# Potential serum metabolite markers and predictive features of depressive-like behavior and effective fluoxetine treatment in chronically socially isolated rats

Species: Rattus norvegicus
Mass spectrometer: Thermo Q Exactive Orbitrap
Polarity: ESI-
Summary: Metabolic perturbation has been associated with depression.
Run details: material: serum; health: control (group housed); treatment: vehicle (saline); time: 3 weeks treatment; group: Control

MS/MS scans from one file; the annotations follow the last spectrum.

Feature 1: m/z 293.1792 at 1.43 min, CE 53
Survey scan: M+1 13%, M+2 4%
• 79.958 — 20
• 95.953 — 4
• 96.961 — 100 = HO4S- (loss of C14H28)
• 293.179 — 29 = precursor
Feature 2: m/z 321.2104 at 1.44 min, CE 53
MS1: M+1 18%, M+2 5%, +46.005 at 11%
• 79.958 — 19
• 95.953 — 5
• 96.961 — 100 = HO4S-
• 321.211 — 22 = precursor
Feature 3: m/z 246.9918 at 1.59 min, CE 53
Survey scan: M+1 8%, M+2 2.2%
• 79.958 — 2
• 80.966 — 6 = HO3S- (loss of C8H6O4)
• 83.014 — 3
• 95.015 — 3
• 107.015 — 3
• 108.023 — 18
• 110.977 — 3
• 111.010 — 16
• 123.010 — 5
• 124.018 — 10 = C6H4O3-•
• 139.005 — 2
• 152.013 — 12 = C7H4O4-•
• 167.036 — 100 = C8H7O4- (loss of SO3)
• 246.992 — 21 = precursor
Feature 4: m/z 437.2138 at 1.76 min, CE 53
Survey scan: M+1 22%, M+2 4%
• 71.014 — 19 = C3H3O2-
• 71.050 — 63 = C4H7O-
• 75.084 — 11
• 81.951 — 9
• 88.041 — 80 = C3H6NO2-
• 91.977 — 12
• 146.083 — 71 = C6H12NO3-
• 206.263 — 12
• 218.104 — 100 = C9H16NO5-
• 398.785 — 12
• 437.212 — 13 = precursor
Feature 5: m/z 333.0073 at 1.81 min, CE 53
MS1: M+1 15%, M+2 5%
• 91.020 — 14
• 91.976 — 3
• 132.023 — 14
• 133.031 — 6 = C8H5O2- (loss of C7H4O5S)
• 135.010 — 3
• 180.059 — 5
• 195.046 — 7 = C13H7O2- (loss of C2H2O5S)
• 208.053 — 8
• 223.040 — 7
• 253.051 — 100 = C15H9O4- (loss of SO3)
• 333.008 — 30 = precursor
Feature 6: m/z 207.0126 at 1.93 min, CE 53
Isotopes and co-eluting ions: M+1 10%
• 79.958 — 100
• 115.057 — 16
• 143.051 — 55 = C10H7O- (loss of O2S)
• 144.924 — 3
• 207.013 — 100 = precursor
Feature 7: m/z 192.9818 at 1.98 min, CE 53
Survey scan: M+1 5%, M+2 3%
• 57.034 — 42 = C3H5O- (loss of C2O5S)
• 79.958 — 100
• 80.966 — 24 = HO3S- (loss of C5H4O3)
• 113.026 — 25
• 153.900 — 5
• 172.159 — 5
• 192.982 — 38 = precursor
Feature 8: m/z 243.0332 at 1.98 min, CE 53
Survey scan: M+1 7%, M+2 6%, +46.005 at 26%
• 55.997 — 7
• 76.053 — 6
• 79.958 — 54
• 80.966 — 31 = HO3S- (loss of C10H10O2)
• 91.977 — 9
• 103.965 — 7
• 122.039 — 8
• 148.055 — 11
• 162.070 — 48 = C10H10O2-•
• 163.078 — 100 = C10H11O2- (loss of SO3)
• 243.033 — 50 = precursor
Feature 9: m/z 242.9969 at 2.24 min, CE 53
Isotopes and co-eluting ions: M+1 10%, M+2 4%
• 73.979 — 18
• 79.958 — 62
• 91.056 — 74 = C7H7- (loss of C2O6S)
• 96.961 — 25 = HO4S- (loss of C9H6O2)
• 156.903 — 19
• 163.041 — 100 = C9H7O3- (loss of SO3)
• 171.013 — 25 = C7H7O3S- (loss of C2O3)
• 242.997 — 40 = precursor
Feature 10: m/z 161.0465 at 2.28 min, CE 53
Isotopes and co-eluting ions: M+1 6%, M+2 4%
• 57.034 — 100 = C3H5O- (loss of C3H4O4)
• 59.014 — 16 = C2H3O2- (loss of C4H6O3)
• 99.046 — 43 = C5H7O2- (loss of CH2O3)
• 101.025 — 12 = C4H5O3- (loss of C2H4O2)
• 161.047 — 16 = precursor
Feature 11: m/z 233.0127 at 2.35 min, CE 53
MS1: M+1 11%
• 50.060 — 3
• 79.958 — 12
• 89.041 — 4 = C7H5- (loss of CH4O6S)
• 107.052 — 6
• 134.039 — 22
• 135.046 — 100 = C8H7O2- (loss of H2O4S)
• 151.040 — 4
• 153.057 — 37 = C8H9O3- (loss of SO3)
• 233.013 — 26 = precursor
Feature 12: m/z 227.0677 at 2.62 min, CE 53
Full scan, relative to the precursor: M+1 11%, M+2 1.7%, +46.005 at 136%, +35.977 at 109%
• 60.071 — 21
• 66.035 — 52 = C4H4N- (loss of C5H7NO5)
• 94.030 — 100 = C5H4NO- (loss of C4H7NO4)
• 136.042 — 29
• 184.063 — 64 = C8H10NO4- (loss of HNCO)
• 227.068 — 41 = precursor
Feature 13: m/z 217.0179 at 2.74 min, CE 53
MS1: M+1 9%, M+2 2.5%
• 57.912 — 5
• 79.958 — 31
• 80.966 — 6 = HO3S- (loss of C8H8O2)
• 93.035 — 9 = C6H5O- (loss of C2H4O4S)
• 106.044 — 18 = C7H6O-•
• 107.052 — 15
• 119.052 — 29
• 137.062 — 100 = C8H9O2- (loss of SO3)
• 199.252 — 5
• 217.018 — 47 = precursor
Feature 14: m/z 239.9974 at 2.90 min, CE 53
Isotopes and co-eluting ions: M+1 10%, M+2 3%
• 92.051 — 2
• 116.052 — 8
• 118.031 — 4
• 160.042 — 100 = C9H6NO2- (loss of SO3)
• 239.998 — 9 = precursor
Feature 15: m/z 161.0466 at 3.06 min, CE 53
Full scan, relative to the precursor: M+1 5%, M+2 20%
• 54.932 — 19
• 59.014 — 41 = C2H3O2- (loss of C4H6O3)
• 71.050 — 31 = C4H7O- (loss of C2H2O4)
• 77.021 — 19
• 99.046 — 62 = C5H7O2- (loss of CH2O3)
• 101.025 — 75 = C4H5O3- (loss of C2H4O2)
• 124.990 — 21
• 143.036 — 26 = C6H7O4- (loss of H2O)
• 161.046 — 100 = precursor
Feature 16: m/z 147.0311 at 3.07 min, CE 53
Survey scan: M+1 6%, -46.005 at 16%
• 59.014 — 16 = C2H3O2- (loss of C3H4O3)
• 79.870 — 17
• 85.030 — 66 = C4H5O2- (loss of CH2O3)
• 87.009 — 100 = C3H3O3- (loss of C2H4O2)
• 143.131 — 20
• 147.031 — 62 = precursor
Feature 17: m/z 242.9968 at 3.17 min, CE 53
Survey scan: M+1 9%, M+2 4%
• 79.958 — 3
• 91.056 — 12 = C7H7- (loss of C2O6S)
• 93.035 — 5 = C6H5O- (loss of C3H2O5S)
• 117.036 — 2
• 119.052 — 100 = C8H7O- (loss of CO5S)
• 163.041 — 70 = C9H7O3- (loss of SO3)
• 242.997 — 26 = precursor
Feature 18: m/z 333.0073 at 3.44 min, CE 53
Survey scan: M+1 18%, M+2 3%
• 56.966 — 2
• 67.914 — 2
• 79.958 — 12
• 89.041 — 3
• 91.020 — 12
• 91.975 — 3
• 117.036 — 100 = C8H5O-
• 132.023 — 4
• 135.010 — 3
• 195.046 — 5 = C13H7O2- (loss of C2H2O5S)
• 208.054 — 3
• 211.041 — 4
• 223.041 — 4
• 225.056 — 3
• 252.044 — 4
• 253.051 — 89 = C15H9O4- (loss of SO3)
• 333.007 — 47 = precursor

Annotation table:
1 (293.1792): Ion C14H29O4S-, likely [M-H]- of C14H30O4S; structure open. Likely class: Organic sulfuric acids and derivatives. (p = 0.98).
Structure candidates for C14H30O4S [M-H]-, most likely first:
  Myristyl sulfate, CCCCCCCCCCCCCCOS(=O)(=O)O, p=30%
  sodium-tetradecyl-sulfate, CCCCC(CC)CCC(CC(C)C)OS(=O)(=O)O, p=14%
  not listed, p=56%
2 (321.2104): Ion C16H33O4S-, likely [M-H]- of C16H34O4S; structure open. Likely class: Organic sulfuric acids and derivatives.
Structure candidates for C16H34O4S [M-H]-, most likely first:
  Hexadecyl sulfate, CCCCCCCCCCCCCCCCOS(=O)(=O)O, p=5%
  2-hexyldecyl hydrogen sulfate, CCCCCCCCC(CCCCCC)COS(=O)(=O)O, p=5%
  not listed, p=90%
3 (246.9918): Ion C8H7O7S-, likely [M-H]- of C8H8O7S; structure open. Likely class: Benzene and substituted derivatives.
Structure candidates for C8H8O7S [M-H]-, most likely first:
  COC(=O)c1ccc(O)c(OS(=O)(=O)O)c1 (in silico), p=12%
  COC(=O)c1ccc(OS(=O)(=O)O)c(O)c1 (in silico), p=9%
  not listed, p=79%
4 (437.2138): The ion is C18H33N2O10-. Likely class: Organooxygen compounds.
5 (333.0073): Ion C15H9O7S-, likely [M-H]- of C15H10O7S; structure open. Likely class: Isoflavonoids. (p = 0.99).
Structure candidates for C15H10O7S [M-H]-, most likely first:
  [3-(4-hydroxyphenyl)-4-oxochromen-7-yl] hydrogen sulfate, O=c1c(-c2ccc(O)cc2)coc2cc(OS(=O)(=O)O)ccc12, p=5%
  Daidzein 4'-sulfate, O=c1c(-c2ccc(OS(=O)(=O)O)cc2)coc2cc(O)ccc12, p=5%
  not listed, p=90%
6 (207.0126): Ion C10H7O3S-, likely [M-H]- of C10H8O3S; structure open. (p = 1.00).
Structure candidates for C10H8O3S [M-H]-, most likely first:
  2-Naphthalenesulfonic acid, O=S(=O)(O)c1ccc2ccccc2c1, p=30%
  1-naphthalenesulfonate, O=S(=O)(O)c1cccc2ccccc12, p=20%
  not listed, p=50%
7 (192.9818): Ion C5H5O6S-, likely [M-H]- of C5H6O6S; structure open.
8 (243.0332): The ion is C10H11O5S-. Likely class: Organic sulfuric acids and derivatives.
9 (242.9969): Ion C9H7O6S-, likely [M-H]- of C9H8O6S; structure open.
Structure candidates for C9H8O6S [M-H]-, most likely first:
  3-phenyl-2-sulfooxyprop-2-enoic acid, O=C(O)C(=Cc1ccccc1)OS(=O)(=O)O, p=28%
  2-oxo-3-phenyl-3-sulfopropanoic acid, O=C(O)C(=O)C(c1ccccc1)S(=O)(=O)O, p=6%
  O=C(O)C(=O)Cc1ccc(S(=O)(=O)O)cc1 (in silico), p=4%
  not listed, p=62%
10 (161.0465): The ion is C6H9O5-. (p = 0.91)
11 (233.0127): Ion C8H9O6S-, likely [M-H]- of C8H10O6S; structure open. Likely class: Organic sulfuric acids and derivatives.
Structure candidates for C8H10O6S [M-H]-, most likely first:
  CC(O)c1ccc(O)c(OS(=O)(=O)O)c1 (in silico), p=13%
  CC(O)c1ccc(OS(=O)(=O)O)c(O)c1 (in silico), p=4%
  not listed, p=83%
12 (227.0677): deoxyuridine, O=c1ccn(C2CC(O)C(CO)O2)c(=O)[nH]1; C9H12N2O5, [M-H]-. No standard was run. Likely class: Pyrimidine nucleosides.
Structure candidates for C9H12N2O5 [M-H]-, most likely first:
  deoxyuridine, O=c1ccn(C2CC(O)C(CO)O2)c(=O)[nH]1, p=91%
  not listed, p=9%
13 (217.0179): Ion C8H9O5S-, likely [M-H]- of C8H10O5S; structure open. Likely class: Organic sulfuric acids and derivatives.
Structure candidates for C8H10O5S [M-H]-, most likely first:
  Tyrosol 4-sulfate, O=S(=O)(O)Oc1ccc(CCO)cc1, p=44%
  not listed, p=56%
14 (239.9974): Ion C9H6NO5S-, likely [M-H]- of C9H7NO5S; structure open. (p = 0.96)
15 (161.0466): The ion is C6H9O5-. (p = 0.92)
16 (147.0311): The ion is C5H7O5-.
17 (242.9968): Ion C9H7O6S-, likely [M-H]- of C9H8O6S; structure open. Likely class: Cinnamic acids and derivatives. (p = 0.99).
Structure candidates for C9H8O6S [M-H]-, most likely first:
  4-Hydroxycinnamic acid sulfate, O=C(O)C=Cc1ccc(OS(=O)(=O)O)cc1, p=20%
  3-(2-sulfooxyphenyl)prop-2-enoic acid, O=C(O)C=Cc1ccccc1OS(=O)(=O)O, p=8%
  3-Hydroxycinnamate sulfate, O=C(O)C=Cc1cccc(OS(=O)(=O)O)c1, p=3%
  not listed, p=69%
18 (333.0073): Ion C15H9O7S-, likely [M-H]- of C15H10O7S; structure open. (p = 0.98).
Structure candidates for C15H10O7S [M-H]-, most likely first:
  Daidzein 4'-sulfate, O=c1c(-c2ccc(OS(=O)(=O)O)cc2)coc2cc(O)ccc12, p=7%
  O=c1cc(-c2cccc(OS(=O)(=O)O)c2)oc2cc(O)ccc12, p=6%
  O=c1cc(-c2ccc(O)cc2)oc2ccc(OS(=O)(=O)O)cc12 (in silico), p=3%
  O=c1cc(-c2ccc(O)cc2)oc2cc(OS(=O)(=O)O)ccc12 (in silico), p=3%
  not listed, p=81%
